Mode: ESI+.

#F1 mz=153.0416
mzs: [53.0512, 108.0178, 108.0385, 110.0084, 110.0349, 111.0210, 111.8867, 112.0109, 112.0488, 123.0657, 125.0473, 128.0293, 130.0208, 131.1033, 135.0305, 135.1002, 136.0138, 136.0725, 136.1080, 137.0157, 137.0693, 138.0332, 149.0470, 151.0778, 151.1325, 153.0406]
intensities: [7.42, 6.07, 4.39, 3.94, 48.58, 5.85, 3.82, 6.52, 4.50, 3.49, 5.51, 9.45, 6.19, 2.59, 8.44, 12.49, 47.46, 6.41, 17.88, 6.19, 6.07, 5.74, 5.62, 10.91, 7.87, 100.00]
annotation: [null, "C4H2N3O+ loss of CH3NO", null, null, "C4H4N3O+ loss of HNCO", null, null, null, null, null, "C4H5N4O+ loss of CO", null, null, null, "C5H3N4O+ loss of H2O", null, null, null, null, null, null, null, null, null, null, "C5H5N4O2+ (precursor)"]
Interpretation: C5H5N4O2+; most likely C5H4N4O2 as [M+H]+. No structure assigned. Elutes at 0.4 min.
Chance of each structure for C5H4N4O2 [M+H]+: Oxypurinol, O=c1nc2[nH][nH]cc-2c(=O)[nH]1 (34%); 3-hydroxy-7H-purin-6-one, O=c1ncn(O)c2nc[nH]c12 (5%); not listed (61%)

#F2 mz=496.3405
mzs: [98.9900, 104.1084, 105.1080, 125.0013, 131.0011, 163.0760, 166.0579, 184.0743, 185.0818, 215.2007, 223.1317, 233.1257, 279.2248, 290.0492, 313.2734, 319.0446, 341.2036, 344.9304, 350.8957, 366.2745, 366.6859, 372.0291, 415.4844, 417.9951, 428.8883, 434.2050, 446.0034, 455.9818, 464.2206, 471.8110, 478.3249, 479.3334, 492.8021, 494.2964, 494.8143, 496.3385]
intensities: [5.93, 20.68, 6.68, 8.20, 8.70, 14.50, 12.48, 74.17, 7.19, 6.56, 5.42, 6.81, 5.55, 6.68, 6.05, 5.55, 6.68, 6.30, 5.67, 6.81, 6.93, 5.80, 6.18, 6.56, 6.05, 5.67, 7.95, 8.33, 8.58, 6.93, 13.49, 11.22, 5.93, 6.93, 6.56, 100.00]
annotation: [null, "C5H14NO+", null, "C2H6O4P+", null, "C10H11O2+", null, null, "C9H13O4+", "C13H27O2+", "C13H19O3+", null, null, null, "C19H37O3+ loss of C5H14NO4P", null, null, null, null, "C18H41NO4P+ loss of C6H10O3", null, null, null, null, null, null, null, null, null, null, "C24H49NO6P+ loss of H2O", null, null, null, null, "C24H51NO7P+ (precursor)"]
Interpretation: Ion formula C24H51NO7P+; adduct and structure open. Class: Glycerophospholipids. Elutes at 9.2 min.

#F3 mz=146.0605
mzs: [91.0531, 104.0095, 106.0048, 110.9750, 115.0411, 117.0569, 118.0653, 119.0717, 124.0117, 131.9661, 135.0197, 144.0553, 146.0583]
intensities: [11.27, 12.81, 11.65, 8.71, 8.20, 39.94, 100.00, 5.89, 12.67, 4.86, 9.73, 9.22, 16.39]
annotation: ["C7H7+ loss of C2HNO", null, null, null, null, null, "C8H8N+ loss of CO", null, null, null, null, null, null]
Interpretation: Ion formula C9H8NO+; adduct and structure open. Elutes at 3.9 min.

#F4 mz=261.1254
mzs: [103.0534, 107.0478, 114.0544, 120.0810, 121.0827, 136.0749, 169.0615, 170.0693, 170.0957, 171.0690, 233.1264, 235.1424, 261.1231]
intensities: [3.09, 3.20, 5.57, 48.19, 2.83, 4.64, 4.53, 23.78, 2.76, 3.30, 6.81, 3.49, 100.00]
annotation: ["C8H7+ loss of C6H10N2O3", null, "C5H8NO2+ loss of C9H9NO", "C8H10N+ loss of C6H7NO3", null, null, null, null, null, null, "C13H17N2O2+ loss of CO", null, "C14H17N2O3+ (precursor)"]
Interpretation: Formula C14H16N2O3, ion [M+H]+. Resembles cyclo(Phe-4-Hyp) (O=C1NC(Cc2ccccc2)C(=O)N2CC(O)CC12) but not peak for peak; possibly an isomer. (Carboxylic acids and derivatives). Elutes at 3.1 min.

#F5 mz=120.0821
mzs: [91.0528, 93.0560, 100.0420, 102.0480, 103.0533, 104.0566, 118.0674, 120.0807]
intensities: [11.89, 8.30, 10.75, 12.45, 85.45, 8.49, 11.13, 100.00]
annotation: ["C7H7+ loss of CH3N", null, null, null, "C8H7+ loss of NH3", null, null, "C8H10N+ (precursor)"]
Interpretation: Ion formula C8H10N+; adduct and structure open. Elutes at 0.7 min.

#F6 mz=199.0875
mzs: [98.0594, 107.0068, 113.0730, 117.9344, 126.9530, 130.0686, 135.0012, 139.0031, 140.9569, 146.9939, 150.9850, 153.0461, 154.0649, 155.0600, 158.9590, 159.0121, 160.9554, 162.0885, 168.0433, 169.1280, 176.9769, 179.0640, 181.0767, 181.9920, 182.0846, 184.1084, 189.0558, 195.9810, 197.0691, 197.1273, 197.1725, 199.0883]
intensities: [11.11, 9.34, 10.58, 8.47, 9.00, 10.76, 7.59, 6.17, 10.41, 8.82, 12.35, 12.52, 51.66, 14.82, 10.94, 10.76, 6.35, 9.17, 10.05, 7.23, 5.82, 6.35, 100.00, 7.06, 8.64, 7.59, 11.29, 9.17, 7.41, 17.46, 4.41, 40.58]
annotation: [null, null, null, null, null, null, null, null, null, null, null, null, "C11H8N+ loss of CH3NO", "C10H7N2+ loss of C2H4O", null, null, null, null, "C11H6NO+ loss of CH5N", null, null, null, "C12H9N2+ loss of H2O", null, null, null, null, null, null, null, null, "C12H11N2O+ (precursor)"]
Interpretation: C12H11N2O+; most likely C12H10N2O as [M+H]+. No structure assigned. Elutes at 3.0 min.
Chance of each structure for C12H10N2O [M+H]+: 2-hydroxy-1-methylpyrido[3,4-b]indole, Cc1c2nc3ccccc3c-2ccn1O (10%); 4-Nitrosodiphenylamine, O=Nc1ccc(Nc2ccccc2)cc1 (4%); not listed (86%)

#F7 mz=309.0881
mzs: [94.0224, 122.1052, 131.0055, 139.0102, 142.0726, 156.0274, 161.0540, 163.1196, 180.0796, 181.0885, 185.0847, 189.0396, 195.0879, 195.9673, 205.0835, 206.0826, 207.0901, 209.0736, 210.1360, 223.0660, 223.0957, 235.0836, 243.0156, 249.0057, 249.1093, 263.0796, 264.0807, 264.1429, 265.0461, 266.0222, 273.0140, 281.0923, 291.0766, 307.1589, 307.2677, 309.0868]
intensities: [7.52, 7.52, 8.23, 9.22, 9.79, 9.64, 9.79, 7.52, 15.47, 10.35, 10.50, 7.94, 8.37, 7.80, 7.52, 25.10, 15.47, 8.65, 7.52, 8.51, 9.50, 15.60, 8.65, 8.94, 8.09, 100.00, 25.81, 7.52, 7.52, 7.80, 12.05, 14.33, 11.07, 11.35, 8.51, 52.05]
annotation: [null, null, null, null, null, "C6H6NO4+ loss of C11H7N", null, null, "C13H10N+ loss of C4H3NO4", null, null, null, null, null, null, null, "C14H11N2+ loss of C3H2O4", null, null, null, null, null, null, null, null, "C16H11N2O2+ loss of CH2O2", null, null, "C16H9O4+ loss of CH4N2", null, null, "C16H13N2O3+ loss of CO", "C17H11N2O3+ loss of H2O", null, null, "C17H13N2O4+ (precursor)"]
Interpretation: Ion formula probably C17H13N2O4+. Elutes at 5.2 min.
Chance of each structure for C17H12N2O4 [M+H]+: Flazin, O=C(O)c1cc2c([nH]c3ccccc32)c(-c2ccc(CO)o2)n1 (49%); Chaetominedione, O=c1[nH]c(O)c2cc3ccccc3nc2c1-c1ccc(CO)o1 (7%); not listed (44%)

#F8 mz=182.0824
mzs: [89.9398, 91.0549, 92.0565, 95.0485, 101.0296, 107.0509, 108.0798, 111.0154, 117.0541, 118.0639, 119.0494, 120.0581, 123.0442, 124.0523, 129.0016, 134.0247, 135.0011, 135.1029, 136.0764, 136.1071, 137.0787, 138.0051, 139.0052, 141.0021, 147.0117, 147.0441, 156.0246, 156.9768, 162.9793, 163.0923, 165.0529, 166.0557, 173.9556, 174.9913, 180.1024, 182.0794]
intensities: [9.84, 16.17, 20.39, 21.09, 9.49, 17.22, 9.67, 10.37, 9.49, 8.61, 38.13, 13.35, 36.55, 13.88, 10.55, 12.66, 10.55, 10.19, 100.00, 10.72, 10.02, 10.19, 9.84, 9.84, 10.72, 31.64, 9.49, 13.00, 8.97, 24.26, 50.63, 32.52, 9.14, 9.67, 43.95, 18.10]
annotation: [null, "C7H7+ loss of C2H5NO3", null, "C6H7O+ loss of C3H5NO2", null, null, "C7H10N+ loss of C2H2O3", null, "C5H9O3+ loss of C4H3N", "C8H8N+ loss of CH2O2 + H2O", "C8H7O+ loss of CH5NO2", null, "C7H7O2+ loss of C2H5NO", null, null, "C7H4NO2+ loss of C2H8O", null, null, "C8H10NO+ loss of CH2O2", null, null, null, null, null, null, "C9H7O2+ loss of H2O + NH3", null, null, null, null, "C9H9O3+ loss of NH3", null, null, null, null, "C9H12NO3+ (precursor)"]
Interpretation: Ion formula C9H12NO3+; adduct and structure open. Class: Carboxylic acids and derivatives. Elutes at 0.5 min.
Chance of each structure for C9H11NO3 [M+H]+: Tyrosine, NC(Cc1ccc(O)cc1)C(=O)O (34%); 3-Hydroxyphenylalanine, NC(Cc1cccc(O)c1)C(=O)O (5%); o-Tyrosine, NC(Cc1ccccc1O)C(=O)O (5%); not listed (56%)

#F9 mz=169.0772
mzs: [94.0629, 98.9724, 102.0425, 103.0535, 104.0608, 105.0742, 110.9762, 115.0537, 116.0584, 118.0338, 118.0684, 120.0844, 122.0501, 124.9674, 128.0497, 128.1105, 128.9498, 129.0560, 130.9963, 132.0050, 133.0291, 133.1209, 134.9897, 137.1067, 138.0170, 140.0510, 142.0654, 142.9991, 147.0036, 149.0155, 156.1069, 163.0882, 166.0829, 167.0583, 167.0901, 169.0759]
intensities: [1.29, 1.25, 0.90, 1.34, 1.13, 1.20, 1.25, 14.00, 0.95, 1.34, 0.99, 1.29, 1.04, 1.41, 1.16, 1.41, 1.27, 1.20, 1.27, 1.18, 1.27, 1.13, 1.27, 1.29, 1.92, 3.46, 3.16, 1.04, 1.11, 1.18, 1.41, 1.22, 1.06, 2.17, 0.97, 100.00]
annotation: [null, null, null, "C8H7+ loss of C3H2N2", null, null, null, "C9H7+ loss of C2H2N2", null, null, null, null, null, null, "C9H6N+ loss of C2H3N", null, null, null, null, null, null, null, null, null, null, "C10H6N+ loss of CH3N", "C10H8N+ loss of HCN", null, null, null, null, null, null, null, null, "C11H9N2+ (precursor)"]
Interpretation: C11H9N2+; most likely C11H8N2 as [M+H]+. No structure assigned. Elutes at 3.0 min.

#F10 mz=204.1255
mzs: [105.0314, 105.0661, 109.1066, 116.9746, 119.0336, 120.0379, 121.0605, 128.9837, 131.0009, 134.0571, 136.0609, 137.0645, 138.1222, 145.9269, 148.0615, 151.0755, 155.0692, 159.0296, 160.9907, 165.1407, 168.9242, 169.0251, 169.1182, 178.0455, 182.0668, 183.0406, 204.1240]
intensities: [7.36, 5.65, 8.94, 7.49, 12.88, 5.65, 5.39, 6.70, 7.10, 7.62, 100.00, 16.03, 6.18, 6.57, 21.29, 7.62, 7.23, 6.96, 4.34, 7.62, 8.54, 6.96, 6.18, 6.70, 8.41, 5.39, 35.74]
annotation: [null, null, null, null, "C5H3N4+ loss of C5H11N", null, null, null, null, null, "C5H6N5+ loss of C5H8", null, null, null, "C6H6N5+ loss of C4H8", null, null, null, null, null, null, null, null, null, null, null, "C10H14N5+ (precursor)"]
Interpretation: C10H14N5+; most likely C10H13N5 as [M+H]+. No structure assigned. Class: Imidazopyrimidines. Elutes at 3.1 min.

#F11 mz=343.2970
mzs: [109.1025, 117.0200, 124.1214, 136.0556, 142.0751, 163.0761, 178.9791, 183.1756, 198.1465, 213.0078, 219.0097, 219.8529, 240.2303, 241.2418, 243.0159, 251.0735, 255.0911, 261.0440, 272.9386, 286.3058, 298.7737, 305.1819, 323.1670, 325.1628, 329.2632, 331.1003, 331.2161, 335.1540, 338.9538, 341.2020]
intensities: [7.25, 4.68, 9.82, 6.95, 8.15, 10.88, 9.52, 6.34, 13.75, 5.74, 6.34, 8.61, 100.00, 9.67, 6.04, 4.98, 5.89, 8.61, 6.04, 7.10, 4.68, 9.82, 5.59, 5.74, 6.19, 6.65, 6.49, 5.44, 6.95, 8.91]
annotation: ["C8H13+", null, null, null, null, "C10H11O2+ loss of C9H28N2O", null, "C12H23O+ loss of C7H16N2O2", "C11H20NO2+ loss of C8H19NO", null, null, null, "C15H30NO+ loss of C4H9NO2", null, null, null, null, null, null, null, null, null, null, null, null, null, null, null, null, null]
Interpretation: Ion formula C19H39N2O3+; adduct and structure open. Class: Carboxylic acids and derivatives. Elutes at 7.0 min.

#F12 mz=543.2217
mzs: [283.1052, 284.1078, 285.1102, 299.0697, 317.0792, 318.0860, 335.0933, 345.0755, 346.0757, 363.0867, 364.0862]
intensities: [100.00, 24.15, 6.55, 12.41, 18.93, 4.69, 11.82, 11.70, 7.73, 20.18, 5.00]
annotation: [null, null, null, null, null, null, null, null, "C17H13N3NaO4+ loss of C11H19NO2", null, null]
Interpretation: Ion formula C28H32N4NaO6+; adduct and structure open. Class: Carboxylic acids and derivatives. Elutes at 2.0 min.

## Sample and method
Species: Streptococcus parasanguinis
MS platform: maXis
Preparation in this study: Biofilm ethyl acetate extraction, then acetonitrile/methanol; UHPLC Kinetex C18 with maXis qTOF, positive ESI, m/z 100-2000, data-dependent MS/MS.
Run details: material: biofilm extract
Project: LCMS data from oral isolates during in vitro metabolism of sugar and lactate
Tags: oral bacteria
MassIVE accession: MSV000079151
